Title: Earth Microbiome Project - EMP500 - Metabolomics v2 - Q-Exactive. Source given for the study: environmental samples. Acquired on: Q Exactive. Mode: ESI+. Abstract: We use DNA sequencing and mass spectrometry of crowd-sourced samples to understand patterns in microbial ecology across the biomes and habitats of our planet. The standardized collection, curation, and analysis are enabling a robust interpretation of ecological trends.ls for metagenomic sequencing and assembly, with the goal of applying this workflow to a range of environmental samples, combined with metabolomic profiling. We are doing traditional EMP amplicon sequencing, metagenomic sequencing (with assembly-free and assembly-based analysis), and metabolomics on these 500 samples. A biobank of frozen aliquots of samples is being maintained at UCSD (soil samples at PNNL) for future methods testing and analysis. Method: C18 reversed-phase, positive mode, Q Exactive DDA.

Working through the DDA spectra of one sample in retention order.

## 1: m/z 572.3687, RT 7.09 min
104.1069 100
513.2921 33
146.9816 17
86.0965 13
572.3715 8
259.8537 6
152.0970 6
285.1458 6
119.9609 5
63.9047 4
C28H56NNaO7P+; most likely C28H56NO7P as [M+Na]+. No structure assigned. Likely class: Glycerophospholipids.

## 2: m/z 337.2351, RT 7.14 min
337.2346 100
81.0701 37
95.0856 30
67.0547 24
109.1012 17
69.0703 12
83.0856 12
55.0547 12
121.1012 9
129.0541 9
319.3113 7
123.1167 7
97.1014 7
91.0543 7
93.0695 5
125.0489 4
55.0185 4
The ion is C18H34NaO4+. This ion alone may not settle the call.

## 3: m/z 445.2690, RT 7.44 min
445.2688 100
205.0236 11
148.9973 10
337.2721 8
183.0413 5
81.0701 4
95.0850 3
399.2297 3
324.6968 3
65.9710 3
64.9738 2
C21H43NaO6P+; most likely C21H43O6P as [M+Na]+. No structure assigned.
Chance of each structure for C21H43O6P [M+Na]+: CCCCCCCCCCCCCCCC1OCC(COP(=O)(O)OCC)O1 (in silico): 11%; CCCCCCCCCCCCCCCC1OCC(COP(=O)(OC)OC)O1: 9%; CCCCCCCCCCCCCCC=COCC(O)COP(=O)(O)OCC (in silico): 4%; something else: 76%

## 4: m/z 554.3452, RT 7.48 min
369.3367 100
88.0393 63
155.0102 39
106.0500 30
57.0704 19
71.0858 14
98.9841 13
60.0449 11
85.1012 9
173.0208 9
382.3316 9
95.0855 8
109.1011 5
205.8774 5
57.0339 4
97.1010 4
[M+H]+ of LPS 20:0, C26H52NO9P.

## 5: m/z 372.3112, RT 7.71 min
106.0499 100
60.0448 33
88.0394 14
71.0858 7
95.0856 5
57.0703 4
Neutral formula C21H41NO4 ([M+H]+); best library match Ser-C18:0, SMILES CCCCCCCCCCCCCCCCCC(=O)NC(CO)C(=O)O. Chain isomers are possible.

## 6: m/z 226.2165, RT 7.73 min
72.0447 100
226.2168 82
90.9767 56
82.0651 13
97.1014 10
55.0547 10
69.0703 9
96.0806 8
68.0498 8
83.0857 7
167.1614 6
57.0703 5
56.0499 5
C14H28NO+; most likely C14H27NO as [M+H]+. No structure assigned.
Chance of each structure for C14H27NO [M+H]+: CCCCCCCCCCCC=CC=NO (in silico): 21%; something else: 79%

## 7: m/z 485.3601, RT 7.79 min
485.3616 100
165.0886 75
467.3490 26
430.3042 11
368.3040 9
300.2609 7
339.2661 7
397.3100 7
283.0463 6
Ion C29H50NaO4+; neutral C29H50O4, RDBE 5; structure open.

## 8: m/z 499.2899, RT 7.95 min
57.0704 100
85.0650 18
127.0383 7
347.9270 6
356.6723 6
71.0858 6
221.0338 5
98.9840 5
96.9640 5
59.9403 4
The ion is C26H43O9+.
Chance of each structure: CC(C)(C)C(=O)OCC(O)C1OC(OC(=O)C(C)(C)C)C(OC(=O)C(C)(C)C)C1OC(=O)C(C)(C)C as [M+H-H2O]+: 18%; CCC(C)C(=O)OCC1OC(O)C(OC(=O)C(C)CC)C(OC(=O)C(C)CC)C1OC(=O)C(C)CC as [M+H-H2O]+: 10%; CC(C)(C)C(=O)OCC1OC(O)C(OC(=O)C(C)(C)C)C(OC(=O)C(C)(C)C)C1OC(=O)C(C)(C)C as [M+H-H2O]+: 10%; CC(C)(C)C(=O)OCC1OC=C(OC(=O)C(C)(C)C)C(OC(=O)C(C)(C)C)C1OC(=O)C(C)(C)C as [M+H]+: 9%; CC(C)(C)C(=O)OCC(O)C(OC(=O)C(C)(C)C)C(OC(=O)C(C)(C)C)C(C=O)OC(=O)C(C)(C)C as [M+H-H2O]+: 5%; something else: 48%

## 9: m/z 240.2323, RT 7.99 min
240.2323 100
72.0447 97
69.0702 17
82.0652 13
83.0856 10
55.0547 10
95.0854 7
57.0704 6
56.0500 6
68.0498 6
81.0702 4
C15H30NO+; most likely C15H29NO as [M+H]+. No structure assigned.
Chance of each structure for C15H29NO [M+H]+: pentadec-2-enal oxime, CCCCCCCCCCCCC=CC=NO: 21%; something else: 79%

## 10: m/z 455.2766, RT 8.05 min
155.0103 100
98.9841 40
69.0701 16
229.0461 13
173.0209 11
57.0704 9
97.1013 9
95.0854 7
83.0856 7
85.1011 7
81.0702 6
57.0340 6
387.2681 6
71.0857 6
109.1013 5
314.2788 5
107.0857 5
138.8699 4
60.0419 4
C21H44O8P+; most likely C21H43O8P as [M+H]+. No structure assigned. Likely class: Glycerophospholipids.

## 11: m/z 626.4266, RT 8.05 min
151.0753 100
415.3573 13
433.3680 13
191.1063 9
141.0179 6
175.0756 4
C34H60NO9+; most likely C34H56O9 as [M+NH4]+. No structure assigned. Likely class: Prenol lipids.

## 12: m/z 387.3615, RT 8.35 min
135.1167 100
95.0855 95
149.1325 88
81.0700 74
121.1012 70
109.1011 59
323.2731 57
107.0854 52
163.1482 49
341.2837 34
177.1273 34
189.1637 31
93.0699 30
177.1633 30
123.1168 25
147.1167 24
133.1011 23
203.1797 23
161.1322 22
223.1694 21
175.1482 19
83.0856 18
The ion is C27H47O+. Likely class: Steroids and steroid derivatives.
Chance of each structure for C27H46O [M+H]+: CC(CO)CC=CC(C)C1CCC2C3CCC4CCCCC4(C)C3CCC12C: 11%; Cholestan-3-One, CC(C)CCCC(C)C1CCC2C3CCC4CC(=O)CCC4(C)C3CCC12C: 8%; CCCC(=O)CCC(C)C1CCC2C3CCC4CCCCC4(C)C3CCC12C: 4%; something else: 77%

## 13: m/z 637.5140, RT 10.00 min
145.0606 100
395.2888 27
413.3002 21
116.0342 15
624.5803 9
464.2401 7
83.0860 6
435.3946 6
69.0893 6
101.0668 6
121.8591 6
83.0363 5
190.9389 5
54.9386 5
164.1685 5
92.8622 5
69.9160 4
The ion is C37H69N2O6+. This ion alone may not settle the call.

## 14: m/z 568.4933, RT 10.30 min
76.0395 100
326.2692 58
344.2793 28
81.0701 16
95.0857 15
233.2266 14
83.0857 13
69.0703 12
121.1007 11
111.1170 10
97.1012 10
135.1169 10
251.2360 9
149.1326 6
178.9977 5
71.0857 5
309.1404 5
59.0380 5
The ion is C34H66NO5+. Likely class: Carboxylic acids and derivatives.

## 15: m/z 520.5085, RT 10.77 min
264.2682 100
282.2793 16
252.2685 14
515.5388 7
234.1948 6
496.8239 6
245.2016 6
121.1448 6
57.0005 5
[M+H-H2O]+ of Cer 18:1;O2/16:0, C34H67NO3 (rule-based lipid annotation). Double-bond positions are not determined.
